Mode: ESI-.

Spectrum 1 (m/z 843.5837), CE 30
#1 715.5768	268
#2 295.2644	25
#3 280.2370	35
#4 279.2329	42 <C18H31O2->
#5 278.2204	20
#6 277.2176	30
#7 168.0427	22
#8 148.8457	20
#9 148.8376	29
#10 148.8286	28
#11 112.9855	999 <C2H2NaO4->
Annotation?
Composition C43H85N2NaO10P-; not identified further. This ion alone may not settle the call. (p = 0.96). Retention time: 711 s.

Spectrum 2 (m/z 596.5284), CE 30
#1 550.5207	999 <C35H68NO3- (loss of CH2O2)>
#2 520.5104	130 <C34H66NO2- (loss of C2H4O3)>
#3 518.4944	82 <C34H64NO2- (loss of C2H6O3)>
#4 502.4969	35
#5 409.9272	33
#6 364.3586	103 <C24H46NO->
#7 352.3222	30
#8 350.3434	99 <C23H44NO->
#9 338.3433	40 <C22H44NO->
#10 336.3270	145 <C22H42NO->
#11 324.3272	36
#12 311.2958	44 <C20H39O2->
#13 221.1910	35
#14 195.1753	44 <C13H23O->
Annotation?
Composition C36H70NO5-; not identified further. Likely class: Sphingolipids. (p = 0.98). Retention time: 715 s.

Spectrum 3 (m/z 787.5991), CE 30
#1 727.5764	999 <C41H80N2O6P- (loss of C2H4O2)>
#2 283.2639	23
#3 168.0430	207 <C4H11NO4P->
#4 78.9589	45 <O3P->
Identity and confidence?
SM 37:2;O2, C42H83N2O6P, [M+HCOO]-; sphingomyelin by its class-specific fragments. Only the total of carbons and double bonds is known. Retention time: 716 s.

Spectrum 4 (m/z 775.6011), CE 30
#1 715.5771	999 <C40H80N2O6P- (loss of C2H4O2)>
#2 168.0432	174 <C4H11NO4P->
Which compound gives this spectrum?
[M+HCOO]- of SM 36:1;O2, C41H83N2O6P. (p = 0.96). Retention time: 716 s.

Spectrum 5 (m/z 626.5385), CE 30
#1 580.5314	999 <C36H70NO4- (loss of CH2O2)>
#2 562.5203	41 <C36H68NO3- (loss of CH2O2 + H2O)>
#3 532.5106	80 <C35H66NO2- (loss of C2H6O4)>
#4 396.3485	30
#5 380.3537	55 <C24H46NO2->
#6 355.3219	41 <C22H43O3->
#7 354.3377	25
#8 309.3162	40 <C21H41O->
#9 242.2126	25
#10 212.2022	32
What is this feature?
Composition C37H72NO6-; not identified further. Likely class: Organooxygen compounds. (p = 0.99). Retention time: 717 s.

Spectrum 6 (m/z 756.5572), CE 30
#1 756.5540	27 <precursor>
#2 494.3251	43 <C24H49NO7P->
#3 297.2801	350 <C19H37O2->
#4 295.2643	23
#5 281.2495	55 <C18H33O2->
#6 279.2331	999 <C18H31O2->
#7 196.0383	20
#8 140.0118	31
Which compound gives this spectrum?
Head-group and chain ions give phosphatidylethanolamine: PE 18:2_19:0, C42H80NO8P, [M-H]-. Retention time: 717 s.

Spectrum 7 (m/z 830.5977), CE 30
#1 770.5721	108 <C43H81NO8P- (loss of C2H4O2)>
#2 508.3418	51 <C25H51NO7P->
#3 283.2643	367 <C18H35O2->
#4 281.2488	375 <C18H33O2->
#5 279.2338	999 <C18H31O2->
#6 224.0696	20
#7 168.0433	28
Identity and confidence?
phosphatidylcholine; PC 36:2; C44H84NO8P; [M+HCOO]-. Retention time: 718 s.

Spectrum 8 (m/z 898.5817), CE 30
#1 279.2330	52 <C18H31O2->
#2 112.9854	999 <C2H2NaO4->
Which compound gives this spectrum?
Composition C46H86NNaO12P-; not identified further. This ion alone may not settle the call. (p = 0.91). Retention time: 722 s.

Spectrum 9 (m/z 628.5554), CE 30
#1 582.5470	999 <C36H72NO4- (loss of CH2O2)>
#2 564.5359	40
#3 380.3533	32
#4 309.3164	21
#5 272.2596	23
#6 244.2284	51 <C14H30NO2->
Which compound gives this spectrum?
Composition C37H74NO6-; not identified further. (p = 1.00). Retention time: 723 s.

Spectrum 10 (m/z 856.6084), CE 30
#1 796.5856	74 <C45H83NO8P- (loss of C2H4O2)>
#2 534.3575	42 <C27H53NO7P->
#3 309.2800	367 <C20H37O2->
#4 307.2643	58 <C20H35O2->
#5 281.2488	87 <C18H33O2->
#6 279.2330	999 <C18H31O2->
#7 168.0428	23
What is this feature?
phosphatidylcholine; PC 18:2_20:1; C46H86NO8P; [M+HCOO]-. Retention time: 726 s.

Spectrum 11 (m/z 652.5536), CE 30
#1 606.5472	999 <C38H72NO4- (loss of CH2O2)>
#2 588.5371	23
#3 576.5363	245 <C37H70NO3- (loss of C2H4O3)>
#4 396.3483	36
#5 380.3535	90 <C24H46NO2->
#6 355.3220	69 <C22H43O3->
#7 354.3379	264 <C22H44NO2->
#8 337.3114	24
#9 309.3164	99 <C21H41O->
#10 251.2015	42 <C16H27O2->
#11 238.2177	64 <C15H28NO->
#12 233.1912	128 <C16H25O->
#13 209.1909	21
What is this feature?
Composition C39H74NO6-; not identified further. (p = 1.00). Retention time: 726 s.

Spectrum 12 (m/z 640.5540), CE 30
#1 594.5472	999 <C37H72NO4- (loss of CH2O2)>
#2 576.5352	37
#3 546.5258	78 <C36H68NO2- (loss of C2H6O4)>
#4 396.3483	32
#5 380.3537	58 <C24H46NO2->
#6 355.3217	39
#7 354.3387	24
#8 309.3163	37
#9 256.2285	26
#10 226.2177	39
Which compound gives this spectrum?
Composition C38H74NO6-; not identified further. (p = 0.98). Retention time: 727 s.

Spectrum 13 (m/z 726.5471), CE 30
#1 726.5452	29 <precursor>
#2 464.3149	91 <C23H47NO6P->
#3 446.3045	39
#4 279.2332	999 <C18H31O2->
#5 277.2179	28
Annotation?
Ion C41H77NO7P-, likely [M-H]- of C41H78NO7P; structure open. (p = 1.00). Retention time: 729 s.

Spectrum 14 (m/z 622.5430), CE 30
#1 576.5361	471 <C37H70NO3- (loss of CH2O2)>
#2 546.5258	999 <C36H68NO2- (loss of C2H4O3)>
#3 379.9924	97
#4 364.3591	184 <C24H46NO->
#5 352.3581	180 <C23H46NO->
#6 338.3425	396 <C22H44NO->
#7 219.1757	173 <C15H23O->
#8 166.1922	105
#9 148.8528	159
#10 148.8451	215
#11 148.8368	344
#12 148.8271	245
#13 148.8190	215
#14 148.8109	118
Annotation?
Composition C38H72NO5-; not identified further. (p = 0.99). Retention time: 730 s.

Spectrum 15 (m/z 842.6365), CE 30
#1 796.6306	524 <C46H86NO9- (loss of CH2O2)>
#2 634.5795	602 <C40H76NO4->
#3 616.5688	999 <C40H74NO3->
#4 408.3845	214 <C26H50NO2->
#5 406.3690	313 <C26H48NO2->
#6 295.2645	251 <C19H35O2->
#7 279.2337	221 <C18H31O2->
#8 278.2123	825 <C17H28NO2->
#9 277.2178	231 <C18H29O2->
#10 209.1909	457 <C14H25O->
#11 119.0347	780 <C4H7O4->
#12 113.0241	268 <C5H5O3->
#13 101.0240	516 <C4H5O3->
#14 89.0243	590 <C3H5O3->
Which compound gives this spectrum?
Composition C47H88NO11-; not identified further. (p = 0.98). Retention time: 735 s.

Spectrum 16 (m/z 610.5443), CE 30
#1 564.5364	999 <C36H70NO3- (loss of CH2O2)>
#2 534.5259	148 <C35H68NO2- (loss of C2H4O3)>
#3 532.5101	76 <C35H66NO2- (loss of C2H6O3)>
#4 516.5145	38
#5 380.3536	65 <C24H46NO2->
#6 364.3587	372 <C24H46NO->
#7 339.3268	73 <C22H43O2->
#8 338.3429	111 <C22H44NO->
#9 321.3163	79 <C22H41O->
#10 207.1755	101 <C14H23O->
#11 181.1598	86 <C12H21O->
Best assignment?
Composition C37H72NO5-; not identified further. Likely class: Sphingolipids. (p = 1.00). Retention time: 738 s.

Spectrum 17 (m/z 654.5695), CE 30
#1 608.5628	999 <C38H74NO4- (loss of CH2O2)>
#2 590.5522	40
#3 560.5415	81 <C37H70NO2- (loss of C2H6O4)>
#4 396.3484	42 <C24H46NO3->
#5 380.3539	74 <C24H46NO2->
#6 355.3218	47 <C22H43O3->
#7 354.3381	24
#8 309.3165	44 <C21H41O->
#9 270.2441	26
#10 240.2335	46 <C15H30NO->
Which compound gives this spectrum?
Composition C39H76NO6-; not identified further. (p = 1.00). Retention time: 742 s.

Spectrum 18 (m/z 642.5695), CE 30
#1 596.5626	999 <C37H74NO4- (loss of CH2O2)>
#2 578.5513	37
#3 564.5358	21
#4 380.3535	24
#5 258.2441	47 <C15H32NO2->
#6 244.2285	23
What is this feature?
Composition C38H76NO6-; not identified further. (p = 1.00). Retention time: 742 s.

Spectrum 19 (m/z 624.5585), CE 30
#1 578.5522	999 <C37H72NO3- (loss of CH2O2)>
#2 548.5419	148 <C36H70NO2- (loss of C2H4O3)>
#3 546.5274	73 <C36H68NO2- (loss of C2H6O3)>
#4 530.5317	58 <C36H68NO- (loss of C2H6O4)>
#5 520.6766	27
#6 380.3543	29
#7 378.3736	36
#8 364.3586	271 <C24H46NO->
#9 358.3092	28
#10 339.3266	49 <C22H43O2->
#11 338.3427	55 <C22H44NO->
#12 321.3169	54 <C22H41O->
#13 221.1908	79 <C15H25O->
#14 195.1756	51 <C13H23O->
Which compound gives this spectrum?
Composition C38H74NO5-; not identified further. (p = 1.00). Retention time: 742 s.

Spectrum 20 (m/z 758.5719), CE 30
#1 758.5833	37
#2 494.3258	34
#3 297.2800	370 <C19H37O2->
#4 281.2487	999 <C18H33O2->
#5 140.0114	49 <C2H7NO4P->
Annotation?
Lipid: PE 18:1_19:0 (C42H82NO8P, [M-H]-). Retention time: 743 s.

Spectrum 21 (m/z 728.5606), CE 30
#1 728.5607	45 <precursor>
#2 466.3303	32
#3 464.3148	87 <C23H47NO6P->
#4 446.3044	38
#5 281.2487	999 <C18H33O2->
#6 280.2367	36
#7 279.2332	379 <C18H31O2->
What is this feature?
Ion C41H79NO7P-, likely [M-H]- of C41H80NO7P; structure open. (p = 1.00). Retention time: 743 s.

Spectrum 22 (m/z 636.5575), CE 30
#1 590.5521	503 <C38H72NO3- (loss of CH2O2)>
#2 560.5414	999 <C37H70NO2- (loss of C2H4O3)>
#3 560.4916	41
#4 380.3535	118 <C24H46NO2->
#5 378.3378	60 <C24H44NO2->
#6 364.3589	222 <C24H46NO->
#7 339.3273	55 <C22H43O2->
#8 338.3430	710 <C22H44NO->
#9 321.3164	36
#10 251.2020	160 <C16H27O2->
#11 238.2180	129 <C15H28NO->
#12 233.1912	328 <C16H25O->
#13 209.1914	49 <C14H25O->
#14 207.1749	83 <C14H23O->
Best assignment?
Composition C39H74NO5-; not identified further. Likely class: Fatty Acyls. (p = 0.99). Retention time: 744 s.

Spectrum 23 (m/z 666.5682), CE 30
#1 620.5627	999 <C39H74NO4- (loss of CH2O2)>
#2 590.5517	281 <C38H72NO3- (loss of C2H4O3)>
#3 408.3851	46 <C26H50NO2->
#4 394.3689	73 <C25H48NO2->
#5 383.3531	30
#6 382.3689	130 <C24H48NO2->
#7 369.3371	42 <C23H45O3->
#8 368.3534	204 <C23H46NO2->
#9 337.3474	63 <C23H45O->
#10 323.3321	66 <C22H43O->
#11 238.2177	43 <C15H28NO->
#12 233.1911	82 <C16H25O->
#13 224.2017	32
#14 219.1754	65 <C15H23O->
What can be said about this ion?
Composition C40H76NO6-; not identified further. (p = 1.00). Retention time: 744 s.

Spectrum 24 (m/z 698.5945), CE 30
#1 652.6536	27
#2 652.5890	999 <C40H78NO5- (loss of CH2O2)>
#3 652.5245	27
#4 410.3642	133 <C25H48NO3->
#5 398.3640	148 <C24H48NO3->
#6 355.3218	268 <C22H43O3->
#7 354.3388	64 <C22H44NO2->
#8 309.3160	39
#9 265.2177	41 <C17H29O2->
#10 148.8397	26
#11 148.8336	60
#12 148.8275	26
#13 148.8216	25
#14 89.0239	37
Which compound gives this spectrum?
Composition C41H80NO7-; not identified further. (p = 1.00). Retention time: 745 s.

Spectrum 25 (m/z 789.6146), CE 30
#1 729.5922	999 <C41H82N2O6P- (loss of C2H4O2)>
#2 168.0431	175 <C4H11NO4P->
#3 81.0650	35
#4 78.9589	36
Identity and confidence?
Fragments are those of a sphingomyelin. Mass fits SM 37:1;O2, C42H85N2O6P, as [M+HCOO]-. Retention time: 745 s.

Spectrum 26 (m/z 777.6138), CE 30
#1 717.5889	999 <C40H82N2O6P- (loss of C2H4O2)>
#2 716.5807	44
#3 168.0430	165 <C4H11NO4P->
#4 78.9589	37
Which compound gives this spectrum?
Fragments are those of a sphingomyelin. Mass fits SM 36:0;O2, C41H85N2O6P, as [M+HCOO]-. Retention time: 746 s.

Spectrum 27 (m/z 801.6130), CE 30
#1 741.5922	999 <C42H82N2O6P- (loss of C2H4O2)>
#2 168.0431	195 <C4H11NO4P->
#3 78.9589	40
What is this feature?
Ion C44H86N2O8P-, likely [M+HCOO]- of C43H85N2O6P; structure open. (p = 0.99). Retention time: 747 s.

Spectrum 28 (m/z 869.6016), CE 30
#1 741.5912	275
#2 729.9936	49
#3 729.4758	46
#4 382.9489	43
#5 348.2422	42
#6 309.2383	41 <C14H33N2O5->
#7 112.9855	999 <C2H2NaO4->
What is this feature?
Composition C45H87N2NaO10P-; not identified further. This ion alone may not settle the call. (p = 0.92). Retention time: 749 s.

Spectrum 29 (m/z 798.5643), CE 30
#1 730.5740	133
#2 466.3289	66 <C23H49NO6P->
#3 448.3201	32
#4 282.2523	72
#5 281.2488	999 <C18H33O2->
#6 280.2367	38
#7 279.2329	33
#8 253.2176	53 <C16H29O2->
What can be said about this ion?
Composition C42H82NNaO9P-; not identified further. This ion alone may not settle the call. (p = 0.96). Retention time: 751 s.

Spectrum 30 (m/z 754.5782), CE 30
#1 754.5764	29 <precursor>
#2 492.3464	90 <C25H51NO6P->
#3 474.3359	39
#4 279.2332	999 <C18H31O2->
Annotation?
[M-H]- of PE O-38:3, C43H82NO7P. (p = 0.92). Retention time: 752 s.

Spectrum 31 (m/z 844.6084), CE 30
#1 784.5865	75 <C44H83NO8P- (loss of C2H4O2)>
#2 522.3566	50 <C26H53NO7P->
#3 297.2800	329 <C19H37O2->
#4 281.2487	28
#5 279.2330	999 <C18H31O2->
#6 112.9855	54
What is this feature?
PC 18:2_19:0, C45H86NO8P, [M+HCOO]-; phosphatidylcholine by its class-specific fragments. Retention time: 756 s.

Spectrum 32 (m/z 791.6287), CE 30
#1 741.5919	73 <C42H82N2O6P- (loss of CH6O2)>
#2 731.6063	999 <C41H84N2O6P- (loss of C2H4O2)>
#3 730.5955	25
#4 168.0431	238 <C4H11NO4P->
#5 78.9586	39
Best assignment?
Fragments are those of a sphingomyelin. Mass fits SM 37:0;O2, C42H87N2O6P, as [M+HCOO]-. Only the total of carbons and double bonds is known. Retention time: 757 s.

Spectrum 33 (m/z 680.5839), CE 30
#1 634.5785	999 <C40H76NO4- (loss of CH2O2)>
#2 616.5667	26
#3 604.5681	264 <C39H74NO3- (loss of C2H4O3)>
#4 424.3799	39
#5 408.3847	107 <C26H50NO2->
#6 383.3528	62 <C24H47O3->
#7 382.3693	286 <C24H48NO2->
#8 365.3424	24
#9 337.3478	112 <C23H45O->
#10 251.2020	36
#11 238.2178	79 <C15H28NO->
#12 233.1912	127 <C16H25O->
#13 209.1913	20
#14 207.1759	20
Identity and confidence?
Composition C41H78NO6-; not identified further. (p = 1.00). Retention time: 758 s.

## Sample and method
Sample origin: Helicoverpa armigera
MS platform: Thermo Fusion Tribrid Orbitrap
Preparation in this study: Lipids extracted from whole larvae with MTBE/methanol/water (Matyash); reversed-phase UPLC, Orbitrap Fusion Tribrid, ESI positive and negative modes, MS1 120,000 resolution, data-dependent MS/MS.
Treatment: artificial diet (control)
Time: mid response (12-24 h)
Medium: artificial diet
Material: whole larvae
Method: negative mode
Project: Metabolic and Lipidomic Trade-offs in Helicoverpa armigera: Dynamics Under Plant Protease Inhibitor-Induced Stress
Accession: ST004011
